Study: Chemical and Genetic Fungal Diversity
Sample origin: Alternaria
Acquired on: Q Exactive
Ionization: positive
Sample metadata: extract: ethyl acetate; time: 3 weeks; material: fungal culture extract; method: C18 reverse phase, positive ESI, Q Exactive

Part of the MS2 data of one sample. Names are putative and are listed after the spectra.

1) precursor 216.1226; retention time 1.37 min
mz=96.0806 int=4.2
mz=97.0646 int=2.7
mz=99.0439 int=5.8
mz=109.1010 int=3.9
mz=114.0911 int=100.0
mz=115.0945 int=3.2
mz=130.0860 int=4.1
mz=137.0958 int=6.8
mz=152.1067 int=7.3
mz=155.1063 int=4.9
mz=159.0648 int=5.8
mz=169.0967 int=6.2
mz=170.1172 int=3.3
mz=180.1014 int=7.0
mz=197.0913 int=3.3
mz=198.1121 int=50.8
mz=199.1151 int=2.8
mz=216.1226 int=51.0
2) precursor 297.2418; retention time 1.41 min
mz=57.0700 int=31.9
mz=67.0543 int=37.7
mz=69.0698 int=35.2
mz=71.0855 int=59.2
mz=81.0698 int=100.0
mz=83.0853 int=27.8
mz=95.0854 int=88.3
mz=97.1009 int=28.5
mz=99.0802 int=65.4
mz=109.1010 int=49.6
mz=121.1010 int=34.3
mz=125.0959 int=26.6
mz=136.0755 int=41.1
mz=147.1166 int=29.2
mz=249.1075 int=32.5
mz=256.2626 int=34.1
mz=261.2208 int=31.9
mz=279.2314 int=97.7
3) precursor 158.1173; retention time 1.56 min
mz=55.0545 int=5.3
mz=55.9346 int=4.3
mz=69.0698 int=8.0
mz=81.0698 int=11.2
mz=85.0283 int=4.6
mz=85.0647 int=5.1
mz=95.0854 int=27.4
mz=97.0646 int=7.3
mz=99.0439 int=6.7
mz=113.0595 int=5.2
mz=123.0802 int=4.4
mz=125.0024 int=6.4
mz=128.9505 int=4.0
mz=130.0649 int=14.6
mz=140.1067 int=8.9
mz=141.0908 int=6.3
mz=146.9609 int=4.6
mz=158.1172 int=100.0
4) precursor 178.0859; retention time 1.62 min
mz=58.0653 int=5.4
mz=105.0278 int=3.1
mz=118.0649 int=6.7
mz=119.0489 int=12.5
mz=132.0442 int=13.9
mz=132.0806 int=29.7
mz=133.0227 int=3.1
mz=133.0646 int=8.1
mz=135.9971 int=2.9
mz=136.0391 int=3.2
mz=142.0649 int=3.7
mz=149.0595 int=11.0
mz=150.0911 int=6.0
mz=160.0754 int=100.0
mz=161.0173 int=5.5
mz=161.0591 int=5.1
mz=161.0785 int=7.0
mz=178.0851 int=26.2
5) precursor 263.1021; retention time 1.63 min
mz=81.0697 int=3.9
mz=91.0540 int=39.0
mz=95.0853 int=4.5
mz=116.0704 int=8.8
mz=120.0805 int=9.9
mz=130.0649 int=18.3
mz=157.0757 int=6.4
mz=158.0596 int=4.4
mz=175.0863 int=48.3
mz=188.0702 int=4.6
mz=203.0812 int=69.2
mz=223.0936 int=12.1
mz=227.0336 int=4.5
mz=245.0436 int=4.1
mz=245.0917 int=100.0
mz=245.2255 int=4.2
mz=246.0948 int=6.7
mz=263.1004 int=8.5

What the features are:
1 (216.1226): Ion C10H18NO4+, likely [M+H]+ of C10H17NO4; structure open.
Annotated peaks: 96.0806 C6H10N+ (loss of C4H8O4); 99.0439 C5H7O2+ (loss of C5H11NO2); 114.0911 C6H12NO+ (loss of C4H6O3); 130.0860 C6H12NO2+ (loss of C4H6O2); 137.0958 C9H13O+ (loss of CH5NO3); 152.1067 C9H14NO+ (loss of CH2O2 + H2O); 155.1063 C9H15O2+ (loss of CH3NO2); 159.0648 C7H11O4+ (loss of C3H7N); 180.1014 C10H14NO2+ (loss of 2 H2O); 198.1121 C10H16NO3+ (loss of H2O); 216.1226 C10H18NO4+ (precursor)
2 (297.2418): The ion is C18H33O3+.
Annotated peaks: 57.0700 C4H9+; 67.0543 C5H7+; 69.0698 C5H9+; 71.0855 C5H11+; 81.0698 C6H9+; 83.0853 C6H11+; 95.0854 C7H11+; 97.1009 C7H13+; 99.0802 C6H11O+ (loss of C12H22O2); 109.1010 C8H13+ (loss of C10H20O3); 125.0959 C8H13O+ (loss of C10H20O2); 147.1166 C11H15+ (loss of C7H18O3); 261.2208 C18H29O+ (loss of 2 H2O); 279.2314 C18H31O2+ (loss of H2O)
3 (158.1173): The ion is C8H16NO2+.
Annotated peaks: 55.0545 C4H7+ (loss of C4H9NO2); 69.0698 C5H9+ (loss of C3H7NO2); 81.0698 C6H9+ (loss of C2H7NO2); 85.0283 C4H5O2+ (loss of C4H11N); 85.0647 C5H9O+ (loss of C3H7NO); 95.0854 C7H11+ (loss of CH5NO2); 97.0646 C6H9O+ (loss of C2H7NO); 99.0439 C5H7O2+ (loss of C3H9N); 113.0595 C6H9O2+ (loss of C2H7N); 123.0802 C8H11O+ (loss of H2O + NH3); 141.0908 C8H13O2+ (loss of NH3); 158.1172 C8H16NO2+ (precursor)
4 (178.0859): The ion is C10H12NO2+.
Annotated peaks: 58.0653 C3H8N+ (loss of C7H4O2); 118.0649 C8H8N+ (loss of C2H4O2); 119.0489 C8H7O+ (loss of C2H5NO); 132.0442 C8H6NO+ (loss of C2H6O); 132.0806 C9H10N+ (loss of CH2O2); 133.0646 C9H9O+ (loss of CH3NO); 149.0595 C9H9O2+ (loss of CH3N); 150.0911 C9H12NO+ (loss of CO); 160.0754 C10H10NO+ (loss of H2O); 161.0591 C10H9O2+ (loss of NH3); 178.0851 C10H12NO2+ (precursor)
5 (263.1021): Ion C13H15N2O4+, likely [M+H]+ of C13H14N2O4; structure open. Likely class: Carboxylic acids and derivatives.
Annotated peaks: 91.0540 C7H7+ (loss of C6H8N2O4); 95.0853 C7H11+ (loss of C6H4N2O4); 116.0704 C5H10NO2+ (loss of C8H5NO2); 120.0805 C8H10N+ (loss of C5H5NO4); 130.0649 C9H8N+ (loss of C4H7NO4); 157.0757 C10H9N2+ (loss of C3H6O4); 158.0596 C10H8NO+ (loss of C3H7NO3); 175.0863 C10H11N2O+ (loss of C3H4O3); 188.0702 C11H10NO2+ (loss of C2H5NO2); 203.0812 C11H11N2O2+ (loss of C2H4O2); 245.0917 C13H13N2O3+ (loss of H2O); 263.1004 C13H15N2O4+ (precursor)
Possible structures for C13H14N2O4 [M+H]+ (probability): O=C(O)CC1NC(=O)C(Cc2ccccc2)NC1=O, p=0.46; other, p=0.54
